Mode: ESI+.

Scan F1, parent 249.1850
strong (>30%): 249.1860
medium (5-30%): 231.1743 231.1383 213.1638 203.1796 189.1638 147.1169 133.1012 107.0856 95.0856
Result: The ion is C16H25O2+. Confidence 1.00. RT = 605 s.
Peaks:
  249.1860 precursor
  231.1743 C16H23O+ (loss of H2O)
  213.1638 C16H21+ (loss of 2 H2O)
  203.1796 C15H23+ (loss of CH2O2)
  189.1638 C14H21+ (loss of C2H4O2)
  147.1169 C11H15+
  133.1012 C10H13+
  107.0856 C8H11+
  95.0856 C7H11+

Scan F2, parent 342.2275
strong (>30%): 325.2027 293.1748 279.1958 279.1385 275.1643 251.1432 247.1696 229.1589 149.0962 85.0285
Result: Likely formula C18H28O5 ([M+NH4]+, ion C18H32NO5+). Confidence 0.97. RT = 606 s.
Peaks:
  293.1748 C17H25O4+ (loss of CH7NO)
  279.1958 C17H27O3+ (loss of CH5NO2)
  275.1643 C17H23O3+ (loss of CH9NO2)
  247.1696 C16H23O2+ (loss of C2H9NO3)
  229.1589 C16H21O+
  149.0962 C10H13O+
  85.0285 C4H5O2+

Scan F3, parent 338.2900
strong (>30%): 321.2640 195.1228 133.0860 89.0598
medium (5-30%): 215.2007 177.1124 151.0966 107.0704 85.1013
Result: Likely formula C17H36O5 ([M+NH4]+, ion C17H40NO5+). Confidence 1.00. RT = 607 s.
Peaks:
  321.2640 C17H37O5+ (loss of NH3)
  195.1228 C8H19O5+
  151.0966 C6H15O4+
  107.0704 C4H11O3+
  85.1013 C6H13+
Ranked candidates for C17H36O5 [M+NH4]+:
  2-[2-[2-(2-nonoxyethoxy)ethoxy]ethoxy]ethanol, CCCCCCCCCOCCOCCOCCOCCO 0.34
  2-[2-[2-[2-(7-methyloctoxy)ethoxy]ethoxy]ethoxy]ethanol, CC(C)CCCCCCOCCOCCOCCOCCO 0.06
  not listed 0.60

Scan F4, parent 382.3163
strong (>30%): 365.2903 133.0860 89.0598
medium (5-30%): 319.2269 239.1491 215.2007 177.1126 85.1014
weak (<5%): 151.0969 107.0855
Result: Likely formula C19H40O6 ([M+NH4]+, ion C19H44NO6+). Confidence 0.98. RT = 608 s.
Peaks:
  365.2903 C19H41O6+ (loss of NH3)
  239.1491 C10H23O6+
  177.1126 C8H17O4+
  151.0969 C6H15O4+
  133.0860 C6H13O3+
  107.0855 C8H11+
  89.0598 C4H9O2+
  85.1014 C6H13+
Ranked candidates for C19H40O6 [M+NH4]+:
  3,6,9,12,15-Pentaoxatetracosan-1-ol, CCCCCCCCCOCCOCCOCCOCCOCCO 0.30
  CC(C)CCCCCCOCCOCCOCCOCCOCCO 0.05
  CCCCCC(C)CCOCCOCCOCCOCCOCCO 0.03
  not listed 0.62

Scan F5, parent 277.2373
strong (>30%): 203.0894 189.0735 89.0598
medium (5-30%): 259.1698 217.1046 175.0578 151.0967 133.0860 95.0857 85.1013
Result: Likely formula C15H32O4 ([M+H]+, ion C15H33O4+). Confidence 0.98. RT = 608 s.
Peaks:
  151.0967 C6H15O4+
  95.0857 C7H11+
  85.1013 C6H13+
Ranked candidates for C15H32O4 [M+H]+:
  2-[2-(2-nonoxyethoxy)ethoxy]ethanol, CCCCCCCCCOCCOCCOCCO 0.16
  not listed 0.84

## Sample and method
Source given for the study: environmental samples
Mass spectrometer: Q Exactive
Study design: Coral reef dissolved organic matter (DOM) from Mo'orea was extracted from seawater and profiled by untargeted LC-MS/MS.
Setting: coral reef, Mo'orea
Material: seawater DOM (PPL extract)
Method: Q Exactive LC-MS/MS, PPL extract
Title: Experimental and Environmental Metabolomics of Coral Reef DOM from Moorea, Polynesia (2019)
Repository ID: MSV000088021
